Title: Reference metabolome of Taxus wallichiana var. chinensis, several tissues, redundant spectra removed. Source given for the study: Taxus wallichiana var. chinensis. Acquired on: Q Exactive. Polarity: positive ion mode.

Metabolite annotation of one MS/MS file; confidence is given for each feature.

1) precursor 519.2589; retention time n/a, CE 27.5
{"peak_mz": [105.0704, 119.0856, 131.0855, 143.0857, 155.0856, 169.1011, 181.1008, 183.1172, 195.1175, 199.1119, 207.1167, 209.1323, 237.1276, 267.1749, 279.1741, 297.1845, 357.2056, 417.2265], "height": [31, 22, 21, 27, 27, 35, 57, 25, 32, 28, 31, 37, 24, 34, 100, 67, 43, 34], "label": ["C8H9+", "C9H11+", "C10H11+", "C11H11+", "C12H11+", "C13H13+", "C14H13+", "C14H15+", "C15H15+", "C14H15O+", "C16H15+", "C16H17+", "C17H17O+", "C19H23O+", "C20H23O+", "C20H25O2+", "C22H29O4+", "C24H33O6+"]}
Call: Composition C28H39O9+; not identified further. Class: Prenol lipids. Confidence 1.00.

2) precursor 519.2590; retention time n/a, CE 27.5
{"peak_mz": [105.0703, 107.0860, 119.0857, 131.0854, 143.0856, 169.1014, 181.1010, 183.1166, 195.1168, 207.1162, 209.1325, 237.1279, 251.1795, 279.1739, 297.1845, 339.1942, 357.2059, 417.2275], "height": [19, 25, 32, 19, 27, 23, 75, 26, 34, 21, 36, 31, 27, 100, 52, 22, 19, 21], "label": ["C8H9+", "C8H11+", "C9H11+", "C10H11+", "C11H11+", "C13H13+", "C14H13+", "C14H15+", "C15H15+", "C16H15+", "C16H17+", "C17H17O+", "C19H23+", "C20H23O+", "C20H25O2+", "", "C22H29O4+", "C24H33O6+"]}
Call: Composition C28H39O9+; not identified further. Class: Prenol lipids. Confidence 1.00.

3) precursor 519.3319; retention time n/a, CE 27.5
{"peak_mz": [81.0708, 83.0863, 95.0861, 113.0965, 121.1016, 123.1172, 139.1121, 197.1324, 283.1689, 299.1641, 301.1797, 353.2118, 354.2191, 423.2898, 441.3001, 483.3124, 501.3201, 519.3320], "height": [22, 16, 49, 18, 34, 46, 19, 28, 27, 19, 100, 47, 24, 73, 70, 32, 37, 95], "label": ["C6H9+", "", "C7H11+", "C7H13O+", "C9H13+", "C9H15+", "C9H15O+", "C15H17+", "C19H23O2+", "C19H23O3+", "C19H25O3+", "", "", "C28H39O3+ (loss of C2H8O4)", "C28H41O4+ (loss of C2H6O3)", "", "C30H45O6+ (loss of H2O)", "C30H47O7+ precursor"]}
Call: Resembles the [M+H-H2O]+ spectrum of Makisteron-A (CC(CC(O)C(C)(O)C1CCC2(O)C3=CC(=O)C4CC(O)C(O)CC4(C)C3CCC12C)C(C)(C)O, m/z 477.3211); the precursor differs by +C2H2O. (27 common, 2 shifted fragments) That gives C30H47O7+. The formula is firmer than the structure.

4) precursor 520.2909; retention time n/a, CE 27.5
{"peak_mz": [69.0343, 81.0344, 84.0451, 96.0450, 97.0287, 98.0604, 109.0288, 126.0551, 127.0393, 138.0551, 144.0656, 159.0599, 168.0659, 186.0762, 204.0868, 280.1779, 512.1844], "height": [1, 1, 5, 7, 1, 7, 4, 23, 1, 100, 22, 1, 15, 12, 37, 1, 1], "label": ["", "", "C4H6NO+", "C5H6NO+", "", "C5H8NO+", "", "C6H8NO2+", "", "C7H8NO2+", "C6H10NO3+", "", "C8H10NO3+", "C8H12NO4+", "C8H14NO5+", "", ""]}
Call: Composition C28H42NO8+; not identified further. Confidence 0.91.

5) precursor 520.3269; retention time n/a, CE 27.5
{"peak_mz": [81.0704, 93.0704, 95.0859, 105.0701, 107.0862, 119.0859, 133.1013, 145.1013, 157.1011, 163.1120, 169.1012, 171.1172, 181.1015, 195.1171, 209.1324, 223.1478, 265.1950, 283.2056], "height": [20, 26, 38, 23, 24, 68, 100, 87, 23, 21, 22, 22, 22, 32, 57, 32, 90, 43], "label": ["C6H9+", "C7H9+", "C7H11+", "C8H9+", "C8H11+", "C9H11+", "C10H13+", "C11H13+", "C12H13+", "C11H15O+", "C13H13+", "C13H15+", "C14H13+", "C15H15+", "C16H17+", "C17H19+", "C20H25+", "C20H27O+"]}
Call: Ion C29H46NO7+, likely [M+NH4]+ of C29H42O7; structure open. Class: Prenol lipids. Confidence 1.00.

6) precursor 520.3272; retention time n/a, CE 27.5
{"peak_mz": [83.0497, 93.0704, 95.0861, 105.0702, 119.0857, 133.1013, 145.1010, 147.1169, 157.1013, 159.1169, 163.1118, 169.1009, 181.1016, 195.1174, 209.1330, 223.1483, 265.1953, 283.2054], "height": [29, 35, 52, 28, 86, 96, 66, 24, 35, 26, 31, 25, 31, 48, 56, 33, 84, 100], "label": ["C5H7O+", "C7H9+", "C7H11+", "C8H9+", "C9H11+", "C10H13+", "C11H13+", "C11H15+", "C12H13+", "C12H15+", "C11H15O+", "C13H13+", "C14H13+", "C15H15+", "C16H17+", "C17H19+", "C20H25+", "C20H27O+"]}
Call: Ion C29H46NO7+, likely [M+NH4]+ of C29H42O7; structure open. Confidence 1.00.

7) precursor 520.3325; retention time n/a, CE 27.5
{"peak_mz": [87.0446, 89.0603, 97.0287, 121.0654, 133.0858, 137.0599, 138.0625, 177.1121, 181.1358, 200.2461, 221.1379, 503.3054, 520.3307], "height": [10, 100, 2, 1, 29, 12, 3, 9, 2, 2, 3, 51, 15], "label": ["C4H7O2+", "C4H9O2+ from *CCOCCO", "", "", "C6H13O3+ from *CCOCCOCCO", "C8H9O2+", "", "C8H17O4+ from *CCOCCOCCOCCO", "", "", "", "C22H47O12+ (loss of NH3)", "C22H50NO12+ precursor"]}
Call: C22H46O12, seen as [M+NH4]+; assigned to undecaethylene glycol, OCCOCCOCCOCCOCCOCCOCCOCCOCCOCCOCCO. Class: Organooxygen compounds. Confidence 0.93.
Ranked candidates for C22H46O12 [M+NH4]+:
  undecaethylene glycol, OCCOCCOCCOCCOCCOCCOCCOCCOCCOCCOCCO: 0.93
  something else: 0.07

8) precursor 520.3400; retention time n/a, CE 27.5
{"peak_mz": [60.0817, 71.0736, 86.0971, 104.1074, 125.0000, 184.0734, 502.3266, 520.3397], "height": [5, 1, 23, 2, 12, 100, 1, 13], "label": ["C3H10N+", "", "C5H12N+", "", "C2H6O4P+", "C5H15NO4P+", "", "C26H51NO7P+ precursor"]}
Call: Lipid: LPC 18:2 (C26H50NO7P, [M+H]+).
